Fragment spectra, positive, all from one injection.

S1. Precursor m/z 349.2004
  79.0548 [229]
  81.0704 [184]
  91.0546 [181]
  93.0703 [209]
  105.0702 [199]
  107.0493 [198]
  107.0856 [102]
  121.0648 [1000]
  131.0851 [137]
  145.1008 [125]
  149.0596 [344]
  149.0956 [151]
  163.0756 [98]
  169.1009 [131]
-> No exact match. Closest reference: 7-hydroxy-1,4a-dimethyl-9-oxo-7-propan-2-yl-2,3,4,4b,5,6,10,10a-octahydrophenanthrene-1-carboxylic acid, CC(C)C1(O)C=C2C(=O)CC3C(C)(C(=O)O)CCCC3(C)C2CC1 ([M+H]+ 335.2217), shifted by +13.9793 (+O -H2). Likely C20H28O5, observed as [M+H]+. Treat the relationship as a lead only. Eluted at 4.5 min.
Annotated peaks: 79.0548 C6H7+ | 81.0704 C6H9+ | 91.0546 C7H7+ | 93.0703 C7H9+ | 105.0702 C8H9+ | 107.0493 C7H7O+ | 107.0856 C8H11+ | 121.0648 C8H9O+ | 131.0851 C10H11+ | 145.1008 C11H13+ | 149.0596 C9H9O2+ | 149.0956 C10H13O+ | 163.0756 C10H11O2+ loss of C10H18O3 | 169.1009 C13H13+ loss of C7H16O5

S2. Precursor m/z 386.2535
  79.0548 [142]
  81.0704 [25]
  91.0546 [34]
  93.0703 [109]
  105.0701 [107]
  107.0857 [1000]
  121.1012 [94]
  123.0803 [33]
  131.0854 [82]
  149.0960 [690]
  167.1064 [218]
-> Composition C20H36NO6+; not identified further. Another ion of the same compound would help confirm this. (p = 0.97). Eluted at 4.0 min.
Annotated peaks: 79.0548 C6H7+ | 93.0703 C7H9+ | 105.0701 C8H9+ | 107.0857 C8H11+ | 121.1012 C9H13+ | 131.0854 C10H11+ | 149.0960 C10H13O+ | 167.1064 C10H15O2+

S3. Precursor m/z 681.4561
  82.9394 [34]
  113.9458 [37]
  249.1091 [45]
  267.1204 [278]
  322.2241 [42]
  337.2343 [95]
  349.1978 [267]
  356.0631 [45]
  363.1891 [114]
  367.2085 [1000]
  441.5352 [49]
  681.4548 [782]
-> No confident match or formula. Eluted at 6.0 min.

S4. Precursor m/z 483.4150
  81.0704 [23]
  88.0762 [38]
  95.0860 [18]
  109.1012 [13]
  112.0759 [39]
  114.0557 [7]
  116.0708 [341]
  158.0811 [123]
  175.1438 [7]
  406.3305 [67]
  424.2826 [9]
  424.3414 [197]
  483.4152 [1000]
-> Ion formula probably C28H55N2O4+. (p = 0.70). Eluted at 5.1 min.
Annotated peaks: 81.0704 C6H9+ | 88.0762 C4H10NO+ | 95.0860 C7H11+ | 112.0759 C6H10NO+ | 116.0708 C5H10NO2+ | 158.0811 C7H12NO3+ | 406.3305 C25H44NO3+ loss of C3H11NO | 424.3414 C25H46NO4+ loss of C3H9N | 483.4152 C28H55N2O4+ (precursor)

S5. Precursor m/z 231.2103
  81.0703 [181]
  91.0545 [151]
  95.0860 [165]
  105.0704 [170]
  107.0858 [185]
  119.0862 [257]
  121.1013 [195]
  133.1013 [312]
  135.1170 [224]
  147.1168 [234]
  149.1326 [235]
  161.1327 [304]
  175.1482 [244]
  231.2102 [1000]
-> Composition C17H27+; not identified further. (p = 1.00). Eluted at 5.7 min.
Annotated peaks: 81.0703 C6H9+ loss of C11H18 | 91.0545 C7H7+ loss of C10H20 | 95.0860 C7H11+ loss of C10H16 | 105.0704 C8H9+ loss of C9H18 | 107.0858 C8H11+ loss of C9H16 | 119.0862 C9H11+ loss of C8H16 | 121.1013 C9H13+ loss of C8H14 | 133.1013 C10H13+ loss of C7H14 | 135.1170 C10H15+ loss of C7H12 | 147.1168 C11H15+ loss of C6H12 | 149.1326 C11H17+ loss of C6H10 | 161.1327 C12H17+ loss of C5H10 | 175.1482 C13H19+ loss of C4H8 | 231.2102 C17H27+ (precursor)

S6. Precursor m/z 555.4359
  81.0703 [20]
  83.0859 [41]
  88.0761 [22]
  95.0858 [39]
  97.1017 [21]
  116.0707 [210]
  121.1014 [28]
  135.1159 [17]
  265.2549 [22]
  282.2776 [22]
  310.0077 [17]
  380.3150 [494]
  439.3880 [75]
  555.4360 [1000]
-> Composition C31H59N2O6+; not identified further. Class: Carboxylic acids and derivatives. (p = 0.93). Eluted at 5.3 min.
Annotated peaks: 81.0703 C6H9+ | 83.0859 C6H11+ | 88.0761 C4H10NO+ | 95.0858 C7H11+ | 97.1017 C7H13+ | 116.0707 C5H10NO2+ | 121.1014 C9H13+ | 380.3150 C23H42NO3+ loss of C8H17NO3 | 555.4360 C31H59N2O6+ (precursor)

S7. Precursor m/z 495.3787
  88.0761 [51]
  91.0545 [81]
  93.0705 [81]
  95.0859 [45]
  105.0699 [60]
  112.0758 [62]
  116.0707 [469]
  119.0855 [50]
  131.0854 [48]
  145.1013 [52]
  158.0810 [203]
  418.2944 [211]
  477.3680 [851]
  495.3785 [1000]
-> Ion formula probably C28H51N2O5+. (p = 0.62). Eluted at 4.2 min.
Annotated peaks: 88.0761 C4H10NO+ | 91.0545 C7H7+ | 93.0705 C7H9+ | 95.0859 C7H11+ | 105.0699 C8H9+ | 112.0758 C6H10NO+ | 116.0707 C5H10NO2+ | 119.0855 C9H11+ | 131.0854 C10H11+ | 145.1013 C11H13+ | 158.0810 C7H12NO3+ | 418.2944 C25H40NO4+ loss of C3H11NO | 477.3680 C28H49N2O4+ loss of H2O | 495.3785 C28H51N2O5+ (precursor)

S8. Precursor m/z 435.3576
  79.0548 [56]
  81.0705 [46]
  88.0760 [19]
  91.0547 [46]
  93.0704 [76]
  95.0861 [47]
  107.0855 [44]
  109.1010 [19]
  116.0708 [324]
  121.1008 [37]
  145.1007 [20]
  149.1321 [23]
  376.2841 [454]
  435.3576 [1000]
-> Composition C26H47N2O3+; not identified further. (p = 0.95). Eluted at 4.7 min.
Annotated peaks: 79.0548 C6H7+ | 81.0705 C6H9+ | 88.0760 C4H10NO+ | 91.0547 C7H7+ | 93.0704 C7H9+ | 95.0861 C7H11+ | 107.0855 C8H11+ | 109.1010 C8H13+ | 116.0708 C5H10NO2+ | 121.1008 C9H13+ | 145.1007 C11H13+ | 149.1321 C11H17+ | 376.2841 C23H38NO3+ loss of C3H9N | 435.3576 C26H47N2O3+ (precursor)

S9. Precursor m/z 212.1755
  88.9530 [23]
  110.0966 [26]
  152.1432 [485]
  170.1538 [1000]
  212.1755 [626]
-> Ion C11H22N3O+, likely [M+H]+ of C11H21N3O; structure open. (p = 0.82). Eluted at 3.5 min.
Annotated peaks: 152.1432 C10H18N+ loss of CH4N2O | 170.1538 C10H20NO+ loss of CH2N2 | 212.1755 C11H22N3O+ (precursor)

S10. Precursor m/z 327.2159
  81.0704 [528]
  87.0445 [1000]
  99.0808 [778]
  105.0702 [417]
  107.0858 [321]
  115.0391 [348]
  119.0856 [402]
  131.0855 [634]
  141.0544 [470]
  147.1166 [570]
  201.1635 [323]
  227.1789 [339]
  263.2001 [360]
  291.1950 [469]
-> Ion formula probably C18H31O5+. (p = 0.88). Eluted at 5.6 min.
Annotated peaks: 81.0704 C6H9+ | 87.0445 C4H7O2+ | 99.0808 C6H11O+ | 105.0702 C8H9+ | 107.0858 C8H11+ | 115.0391 C5H7O3+ | 119.0856 C9H11+ | 131.0855 C10H11+ loss of C8H20O5 | 141.0544 C7H9O3+ loss of C11H22O2 | 147.1166 C11H15+ loss of C7H16O5 | 201.1635 C15H21+ loss of C3H10O5 | 227.1789 C17H23+ loss of CH8O5 | 263.2001 C17H27O2+ loss of CH2O2 + H2O | 291.1950 C18H27O3+ loss of 2 H2O

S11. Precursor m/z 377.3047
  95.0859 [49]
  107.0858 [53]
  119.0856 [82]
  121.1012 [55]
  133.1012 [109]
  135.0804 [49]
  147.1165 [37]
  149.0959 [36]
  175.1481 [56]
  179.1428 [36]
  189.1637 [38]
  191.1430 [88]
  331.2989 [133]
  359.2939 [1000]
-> Ion C24H41O3+, likely [M+H]+ of C24H40O3; structure open. (p = 0.71). Eluted at 6.6 min.
Annotated peaks: 95.0859 C7H11+ | 107.0858 C8H11+ | 119.0856 C9H11+ | 121.1012 C9H13+ | 133.1012 C10H13+ | 135.0804 C9H11O+ | 175.1481 C13H19+ | 191.1430 C13H19O+ loss of C11H22O2 | 331.2989 C23H39O+ loss of CH2O2 | 359.2939 C24H39O2+ loss of H2O
Ranked candidates for C24H40O3 [M+H]+: CCCCCc1oc(C=CCCCCCCCCCCC(=O)O)c(C)c1C (in silico) (0.12) | none of these (0.88)

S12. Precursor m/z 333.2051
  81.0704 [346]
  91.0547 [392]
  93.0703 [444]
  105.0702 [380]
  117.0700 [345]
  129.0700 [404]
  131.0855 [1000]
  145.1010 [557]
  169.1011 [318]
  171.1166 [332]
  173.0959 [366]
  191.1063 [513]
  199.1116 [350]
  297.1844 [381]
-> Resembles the [M+H-H2O]+ spectrum of FA 20:5;O (m/z 301.2162); the precursor differs by +O2. That gives C20H29O4+. The scaffold is a hypothesis. Eluted at 6.3 min.
Annotated peaks: 81.0704 C6H9+ | 91.0547 C7H7+ | 93.0703 C7H9+ | 105.0702 C8H9+ | 117.0700 C9H9+ | 129.0700 C10H9+ | 131.0855 C10H11+ | 145.1010 C11H13+ loss of C9H16O4 | 169.1011 C13H13+ loss of C7H16O4 | 171.1166 C13H15+ loss of C7H14O4 | 191.1063 C12H15O2+ loss of C8H14O2 | 199.1116 C14H15O+ loss of C6H14O3 | 297.1844 C20H25O2+ loss of 2 H2O

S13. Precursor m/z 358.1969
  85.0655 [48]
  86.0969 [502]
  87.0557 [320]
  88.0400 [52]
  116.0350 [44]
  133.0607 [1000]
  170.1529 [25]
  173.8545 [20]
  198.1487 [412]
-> Ion C16H28N3O6+, likely [M+H]+ of C16H27N3O6; structure open. (p = 0.95). Eluted at 4.0 min.
Annotated peaks: 85.0655 C5H9O+ | 86.0969 C5H12N+ | 87.0557 C3H7N2O+ | 88.0400 C3H6NO2+ | 116.0350 C4H6NO3+ | 133.0607 C4H9N2O3+ | 198.1487 C11H20NO2+ loss of C5H8N2O4

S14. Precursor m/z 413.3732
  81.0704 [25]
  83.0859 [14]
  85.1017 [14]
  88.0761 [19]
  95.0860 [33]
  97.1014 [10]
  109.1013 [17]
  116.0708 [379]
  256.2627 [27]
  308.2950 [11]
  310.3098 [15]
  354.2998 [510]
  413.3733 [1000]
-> Composition C24H49N2O3+; not identified further. Class: Carboxylic acids and derivatives. (p = 0.97). Eluted at 4.9 min.
Annotated peaks: 81.0704 C6H9+ | 95.0860 C7H11+ | 116.0708 C5H10NO2+ | 354.2998 C21H40NO3+ loss of C3H9N | 413.3733 C24H49N2O3+ (precursor)
Ranked candidates for C24H49N2O3 [M]+: [1-carboxy-2-(hexadecanoylamino)butyl]-trimethylazanium, CCCCCCCCCCCCCCCC(=O)NC(CC)C(C(=O)O)[N+](C)(C)C (0.45) | CCCCCCCCCCCCCCCC(=O)NCCCC(C(=O)O)[N+](C)(C)C (in silico) (0.03) | none of these (0.52)

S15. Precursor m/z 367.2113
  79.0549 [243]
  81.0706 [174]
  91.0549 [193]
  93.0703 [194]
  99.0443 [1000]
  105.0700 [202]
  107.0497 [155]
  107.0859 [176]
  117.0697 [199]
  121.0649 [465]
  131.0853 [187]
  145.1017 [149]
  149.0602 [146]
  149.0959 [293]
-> Ion C20H31O6+, likely [M+H]+ of C20H30O6; structure open. (p = 0.70). Eluted at 3.9 min.
Annotated peaks: 79.0549 C6H7+ | 81.0706 C6H9+ | 91.0549 C7H7+ | 93.0703 C7H9+ | 99.0443 C5H7O2+ | 105.0700 C8H9+ | 107.0497 C7H7O+ | 107.0859 C8H11+ | 117.0697 C9H9+ | 121.0649 C8H9O+ | 131.0853 C10H11+ | 145.1017 C11H13+ | 149.0602 C9H9O2+ | 149.0959 C10H13O+

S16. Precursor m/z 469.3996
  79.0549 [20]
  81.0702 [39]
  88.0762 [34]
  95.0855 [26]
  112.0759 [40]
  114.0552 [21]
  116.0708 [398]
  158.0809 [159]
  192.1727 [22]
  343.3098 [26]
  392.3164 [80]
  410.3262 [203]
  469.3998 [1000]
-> Ion C27H53N2O4+; neutral C27H52N2O4, RDBE 3; structure open. Eluted at 4.9 min.
Annotated peaks: 79.0549 C6H7+ | 81.0702 C6H9+ | 88.0762 C4H10NO+ | 95.0855 C7H11+ | 112.0759 C6H10NO+ | 114.0552 C5H8NO2+ | 116.0708 C5H10NO2+ | 158.0809 C7H12NO3+ | 392.3164 C24H42NO3+ loss of C3H11NO | 410.3262 C24H44NO4+ loss of C3H9N | 469.3998 C27H53N2O4+ (precursor)

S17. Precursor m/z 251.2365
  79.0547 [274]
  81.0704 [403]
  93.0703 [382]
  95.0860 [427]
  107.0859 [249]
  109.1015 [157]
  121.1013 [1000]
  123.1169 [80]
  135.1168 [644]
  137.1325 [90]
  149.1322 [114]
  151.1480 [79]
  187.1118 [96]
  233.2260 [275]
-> Composition C17H31O+; not identified further. (p = 1.00). Eluted at 6.1 min.
Annotated peaks: 79.0547 C6H7+ loss of C11H24O | 81.0704 C6H9+ loss of C11H22O | 93.0703 C7H9+ loss of C10H22O | 95.0860 C7H11+ loss of C10H20O | 107.0859 C8H11+ loss of C9H20O | 109.1015 C8H13+ loss of C9H18O | 121.1013 C9H13+ loss of C8H18O | 123.1169 C9H15+ loss of C8H16O | 135.1168 C10H15+ loss of C7H16O | 137.1325 C10H17+ loss of C7H14O | 149.1322 C11H17+ loss of C6H14O | 151.1480 C11H19+ loss of C6H12O | 233.2260 C17H29+ loss of H2O

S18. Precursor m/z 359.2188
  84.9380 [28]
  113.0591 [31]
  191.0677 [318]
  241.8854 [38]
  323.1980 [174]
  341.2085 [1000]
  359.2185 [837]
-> Composition C20H32NaO4+; not identified further. (p = 0.94). Eluted at 5.1 min.
Annotated peaks: 191.0677 C9H12NaO3+ loss of C11H20O | 341.2085 C20H30NaO3+ loss of H2O | 359.2185 C20H32NaO4+ (precursor)

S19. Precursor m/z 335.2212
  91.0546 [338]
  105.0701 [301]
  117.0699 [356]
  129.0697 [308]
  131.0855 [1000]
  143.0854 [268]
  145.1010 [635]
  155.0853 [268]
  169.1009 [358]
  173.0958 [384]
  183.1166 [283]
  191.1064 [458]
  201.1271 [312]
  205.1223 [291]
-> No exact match. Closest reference: 11-deoxy Prostaglandin F2-beta, CCCCCC(O)C=CC1CCC(O)C1CC=CCCCC(=O)O ([M+H]+ 339.2530), shifted by -4.0313 (-H4). That gives C20H30O4 ([M+H]+). The formula is firmer than the structure. Eluted at 6.7 min.
Annotated peaks: 91.0546 C7H7+ | 105.0701 C8H9+ | 117.0699 C9H9+ | 129.0697 C10H9+ | 131.0855 C10H11+ | 143.0854 C11H11+ loss of C9H20O4 | 145.1010 C11H13+ loss of C9H18O4 | 155.0853 C12H11+ loss of C8H20O4 | 169.1009 C13H13+ loss of C7H18O4 | 183.1166 C14H15+ loss of C6H16O4 | 201.1271 C14H17O+ loss of C6H14O3 | 205.1223 C13H17O2+ loss of C7H14O2

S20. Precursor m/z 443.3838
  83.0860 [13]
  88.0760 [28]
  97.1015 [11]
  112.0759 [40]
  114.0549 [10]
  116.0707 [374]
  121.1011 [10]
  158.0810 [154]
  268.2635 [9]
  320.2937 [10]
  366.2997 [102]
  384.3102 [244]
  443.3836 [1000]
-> Ion C25H51N2O4+; neutral C25H50N2O4, RDBE 2; structure open. Eluted at 4.8 min.
Annotated peaks: 88.0760 C4H10NO+ | 112.0759 C6H10NO+ | 116.0707 C5H10NO2+ | 158.0810 C7H12NO3+ | 366.2997 C22H40NO3+ loss of C3H11NO | 384.3102 C22H42NO4+ loss of C3H9N | 443.3836 C25H51N2O4+ (precursor)

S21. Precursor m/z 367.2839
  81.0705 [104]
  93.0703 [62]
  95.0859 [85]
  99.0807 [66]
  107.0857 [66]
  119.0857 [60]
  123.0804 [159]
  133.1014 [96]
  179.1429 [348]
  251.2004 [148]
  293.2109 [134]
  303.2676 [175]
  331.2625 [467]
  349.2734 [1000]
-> Ion C22H39O4+, likely [M+H]+ of C22H38O4; structure open. (p = 0.91). Eluted at 6.1 min.
Annotated peaks: 81.0705 C6H9+ | 93.0703 C7H9+ | 95.0859 C7H11+ | 99.0807 C6H11O+ | 107.0857 C8H11+ | 119.0857 C9H11+ | 123.0804 C8H11O+ | 133.1014 C10H13+ | 179.1429 C12H19O+ loss of C10H20O3 | 251.2004 C16H27O2+ loss of C6H12O2 | 293.2109 C18H29O3+ loss of C4H10O | 303.2676 C21H35O+ loss of CH2O2 + H2O | 331.2625 C22H35O2+ loss of 2 H2O | 349.2734 C22H37O3+ loss of H2O

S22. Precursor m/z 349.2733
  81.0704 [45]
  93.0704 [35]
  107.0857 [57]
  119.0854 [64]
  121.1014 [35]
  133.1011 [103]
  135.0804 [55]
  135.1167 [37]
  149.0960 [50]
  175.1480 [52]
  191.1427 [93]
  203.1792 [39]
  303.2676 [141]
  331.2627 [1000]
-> Composition C22H37O3+; not identified further. (p = 1.00). Eluted at 5.9 min.
Annotated peaks: 81.0704 C6H9+ | 107.0857 C8H11+ | 119.0854 C9H11+ | 133.1011 C10H13+ | 135.0804 C9H11O+ | 149.0960 C10H13O+ | 175.1480 C13H19+ loss of C9H18O3 | 191.1427 C13H19O+ loss of C9H18O2 | 303.2676 C21H35O+ loss of CH2O2 | 331.2627 C22H35O2+ loss of H2O
Ranked candidates for C22H36O3 [M+H]+: CC=Cc1oc(CCCCCCCCCCCCC(=O)O)c(C)c1C (in silico) (0.06) | CCCC=Cc1oc(CCCCCCCCCCC(=O)O)c(C)c1C (0.06) | none of these (0.88)

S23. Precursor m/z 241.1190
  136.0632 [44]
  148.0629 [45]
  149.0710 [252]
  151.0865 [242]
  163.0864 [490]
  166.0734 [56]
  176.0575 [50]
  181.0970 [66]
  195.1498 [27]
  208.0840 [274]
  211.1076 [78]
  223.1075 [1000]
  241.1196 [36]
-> Ion C11H17N2O4+, likely [M+H]+ of C11H16N2O4; structure open. (p = 0.97). Eluted at 2.7 min.
Annotated peaks: 149.0710 C8H9N2O+ loss of C3H8O3 | 151.0865 C8H11N2O+ loss of C3H6O3 | 163.0864 C9H11N2O+ loss of C2H6O3 | 181.0970 C9H13N2O2+ loss of C2H4O2 | 208.0840 C10H12N2O3+• | 211.1076 C10H15N2O3+ loss of CH2O | 223.1075 C11H15N2O3+ loss of H2O | 241.1196 C11H17N2O4+ (precursor)

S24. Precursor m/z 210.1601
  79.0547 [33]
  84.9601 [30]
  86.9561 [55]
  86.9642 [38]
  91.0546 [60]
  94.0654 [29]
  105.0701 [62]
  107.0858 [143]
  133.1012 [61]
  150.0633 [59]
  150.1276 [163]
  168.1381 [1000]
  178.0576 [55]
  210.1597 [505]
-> Ion C11H20N3O+, likely [M+H]+ of C11H19N3O; structure open. (p = 0.88). Eluted at 3.2 min.
Annotated peaks: 91.0546 C7H7+ loss of C4H13N3O | 105.0701 C8H9+ loss of C3H11N3O | 107.0858 C8H11+ loss of C3H9N3O | 133.1012 C10H13+ loss of CH7N3O | 150.1276 C10H16N+ loss of CH4N2O | 168.1381 C10H18NO+ loss of CH2N2 | 210.1597 C11H20N3O+ (precursor)

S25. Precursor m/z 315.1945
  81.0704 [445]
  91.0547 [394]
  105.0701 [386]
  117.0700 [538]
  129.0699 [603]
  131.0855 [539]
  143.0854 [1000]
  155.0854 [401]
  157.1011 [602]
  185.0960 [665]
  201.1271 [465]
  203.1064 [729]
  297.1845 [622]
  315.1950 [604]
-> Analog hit: 15-deoxy-PGJ2 | CCCCCC=CC=C1C(=O)C=CC1CC=CCCCC(=O)O | [M+H]+ | delta -2.0157 | -H2. Ion C20H27O3+, neutral C20H26O3. The scaffold is a hypothesis. Eluted at 6.5 min.
Annotated peaks: 81.0704 C6H9+ | 91.0547 C7H7+ | 105.0701 C8H9+ | 117.0700 C9H9+ loss of C11H18O3 | 129.0699 C10H9+ loss of C10H18O3 | 131.0855 C10H11+ loss of C10H16O3 | 143.0854 C11H11+ loss of C9H16O3 | 155.0854 C12H11+ loss of C8H16O3 | 157.1011 C12H13+ loss of C8H14O3 | 185.0960 C13H13O+ loss of C7H14O2 | 201.1271 C14H17O+ loss of C6H10O2 | 297.1845 C20H25O2+ loss of H2O | 315.1950 C20H27O3+ (precursor)

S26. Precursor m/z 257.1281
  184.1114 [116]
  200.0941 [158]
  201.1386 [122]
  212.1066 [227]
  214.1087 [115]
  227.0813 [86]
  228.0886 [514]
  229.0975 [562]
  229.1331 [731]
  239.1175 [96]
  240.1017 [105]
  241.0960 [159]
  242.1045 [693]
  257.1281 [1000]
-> Composition C15H17N2O2+; not identified further. (p = 1.00). Eluted at 4.4 min.
Annotated peaks: 184.1114 C13H14N+ loss of C2H3NO2 | 200.0941 C12H12N2O+• | 201.1386 C13H17N2+ loss of C2O2 | 212.1066 C14H14NO+ loss of CH3NO | 227.0813 C13H11N2O2+ loss of C2H6 | 228.0886 C13H12N2O2+• | 229.0975 C13H13N2O2+ loss of C2H4 | 229.1331 C14H17N2O+ loss of CO | 239.1175 C15H15N2O+ loss of H2O | 240.1017 C15H14NO2+ loss of NH3 | 242.1045 C14H14N2O2+• | 257.1281 C15H17N2O2+ (precursor)

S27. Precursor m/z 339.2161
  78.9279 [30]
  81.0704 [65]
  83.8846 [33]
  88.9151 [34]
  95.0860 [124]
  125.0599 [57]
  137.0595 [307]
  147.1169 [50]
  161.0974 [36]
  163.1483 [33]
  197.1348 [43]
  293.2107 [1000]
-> Ion C19H31O5+, likely [M+H]+ of C19H30O5; structure open. (p = 0.71). Eluted at 4.8 min.
Annotated peaks: 81.0704 C6H9+ | 95.0860 C7H11+ | 125.0599 C7H9O2+ | 137.0595 C8H9O2+ | 147.1169 C11H15+ loss of C8H16O5 | 293.2107 C18H29O3+ loss of CH2O2

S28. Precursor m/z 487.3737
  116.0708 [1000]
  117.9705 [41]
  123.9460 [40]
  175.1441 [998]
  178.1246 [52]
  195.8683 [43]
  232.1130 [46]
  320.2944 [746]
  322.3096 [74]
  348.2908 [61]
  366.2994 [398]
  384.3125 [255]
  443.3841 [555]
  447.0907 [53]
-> Composition C26H51N2O6+; not identified further. (p = 0.94). Eluted at 5.1 min.
Annotated peaks: 116.0708 C5H10NO2+ | 175.1441 C8H19N2O2+ | 320.2944 C21H38NO+ loss of C5H13NO5 | 322.3096 C21H40NO+ loss of C5H11NO5 | 366.2994 C22H40NO3+ loss of C4H11NO3 | 384.3125 C22H42NO4+ loss of C4H9NO2 | 443.3841 C25H51N2O4+ loss of CO2

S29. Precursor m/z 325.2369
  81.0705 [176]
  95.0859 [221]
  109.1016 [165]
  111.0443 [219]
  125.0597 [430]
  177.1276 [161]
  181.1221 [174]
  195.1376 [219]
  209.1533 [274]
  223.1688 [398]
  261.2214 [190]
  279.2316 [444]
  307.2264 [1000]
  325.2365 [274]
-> Ion C19H33O4+, likely [M+H]+ of C19H32O4; structure open. (p = 0.84). Eluted at 6.1 min.
Annotated peaks: 81.0705 C6H9+ | 95.0859 C7H11+ | 109.1016 C8H13+ | 111.0443 C6H7O2+ | 125.0597 C7H9O2+ | 177.1276 C12H17O+ loss of C7H16O3 | 181.1221 C11H17O2+ loss of C8H16O2 | 195.1376 C12H19O2+ loss of C7H14O2 | 209.1533 C13H21O2+ loss of C6H12O2 | 223.1688 C14H23O2+ loss of C5H10O2 | 261.2214 C18H29O+ loss of CH2O2 + H2O | 279.2316 C18H31O2+ loss of CH2O2 | 307.2264 C19H31O3+ loss of H2O | 325.2365 C19H33O4+ (precursor)

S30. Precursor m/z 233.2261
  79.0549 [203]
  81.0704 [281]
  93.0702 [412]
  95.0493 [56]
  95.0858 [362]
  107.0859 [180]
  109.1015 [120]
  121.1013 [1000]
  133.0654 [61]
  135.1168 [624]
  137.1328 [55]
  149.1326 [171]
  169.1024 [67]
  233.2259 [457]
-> Composition C17H29+; not identified further. (p = 1.00). Eluted at 6.8 min.
Annotated peaks: 79.0549 C6H7+ loss of C11H22 | 81.0704 C6H9+ loss of C11H20 | 93.0702 C7H9+ loss of C10H20 | 95.0858 C7H11+ loss of C10H18 | 107.0859 C8H11+ loss of C9H18 | 109.1015 C8H13+ loss of C9H16 | 121.1013 C9H13+ loss of C8H16 | 135.1168 C10H15+ loss of C7H14 | 137.1328 C10H17+ loss of C7H12 | 149.1326 C11H17+ loss of C6H12 | 233.2259 C17H29+ (precursor)

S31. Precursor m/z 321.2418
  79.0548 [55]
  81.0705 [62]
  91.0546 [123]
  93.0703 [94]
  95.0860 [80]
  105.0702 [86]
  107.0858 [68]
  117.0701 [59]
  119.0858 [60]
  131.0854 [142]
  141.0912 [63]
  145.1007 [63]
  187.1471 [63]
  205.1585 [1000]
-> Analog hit: FA 18:3;O | [M+H]+ | delta +26.0157 | +C2H2. Likely C20H32O3, observed as [M+H]+. The link is tentative. Eluted at 6.8 min.
Annotated peaks: 79.0548 C6H7+ | 81.0705 C6H9+ | 91.0546 C7H7+ | 93.0703 C7H9+ | 95.0860 C7H11+ | 105.0702 C8H9+ | 107.0858 C8H11+ | 117.0701 C9H9+ | 119.0858 C9H11+ | 131.0854 C10H11+ loss of C10H22O3 | 141.0912 C8H13O2+ loss of C12H20O | 145.1007 C11H13+ loss of C9H20O3 | 205.1585 C14H21O+ loss of C6H12O2

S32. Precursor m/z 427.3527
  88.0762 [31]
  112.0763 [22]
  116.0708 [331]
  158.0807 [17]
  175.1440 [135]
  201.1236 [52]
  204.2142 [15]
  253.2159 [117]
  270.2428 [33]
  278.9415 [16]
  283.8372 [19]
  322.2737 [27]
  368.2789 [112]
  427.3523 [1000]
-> Composition C24H47N2O4+; not identified further. (p = 0.93). Eluted at 4.7 min.
Annotated peaks: 88.0762 C4H10NO+ | 112.0763 C6H10NO+ | 116.0708 C5H10NO2+ | 158.0807 C7H12NO3+ | 175.1440 C8H19N2O2+ | 201.1236 C9H17N2O3+ | 253.2159 C16H29O2+ loss of C8H18N2O2 | 270.2428 C16H32NO2+ loss of C8H15NO2 | 322.2737 C20H36NO2+ loss of C4H11NO2 | 368.2789 C21H38NO4+ loss of C3H9N | 427.3523 C24H47N2O4+ (precursor)

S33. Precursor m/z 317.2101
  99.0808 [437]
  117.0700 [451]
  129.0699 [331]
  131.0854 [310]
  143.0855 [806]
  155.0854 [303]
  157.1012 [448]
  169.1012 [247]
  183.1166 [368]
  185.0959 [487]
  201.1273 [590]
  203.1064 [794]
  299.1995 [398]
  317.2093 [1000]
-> Formula C20H28O3, ion [M+H]+. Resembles 15-deoxy-PGJ2 (CCCCCC=CC=C1C(=O)C=CC1CC=CCCCC(=O)O) but not peak for peak; possibly an isomer. Could also be CCCCC=CC=CC1=C(C=CCCCCC(=O)O)CCC1=O. Eluted at 6.5 min.
Annotated peaks: 117.0700 C9H9+ | 129.0699 C10H9+ loss of C10H20O3 | 131.0854 C10H11+ loss of C10H18O3 | 143.0855 C11H11+ loss of C9H18O3 | 155.0854 C12H11+ loss of C8H18O3 | 157.1012 C12H13+ loss of C8H16O3 | 169.1012 C13H13+ loss of C7H16O3 | 183.1166 C14H15+ loss of C6H14O3 | 185.0959 C13H13O+ loss of C7H16O2 | 201.1273 C14H17O+ loss of C6H12O2 | 317.2093 C20H29O3+ (precursor)

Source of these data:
Sample origin: Stachytarpheta cayennensis
Instrument: Q Exactive
Preparation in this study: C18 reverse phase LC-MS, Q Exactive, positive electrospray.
Sample: material: plant; latitude and longitude as deposited: 21.64 N, 158.07 W; extract: methanol-water (4:1); method: C18 reverse phase, positive mode, Q Exactive
Dataset: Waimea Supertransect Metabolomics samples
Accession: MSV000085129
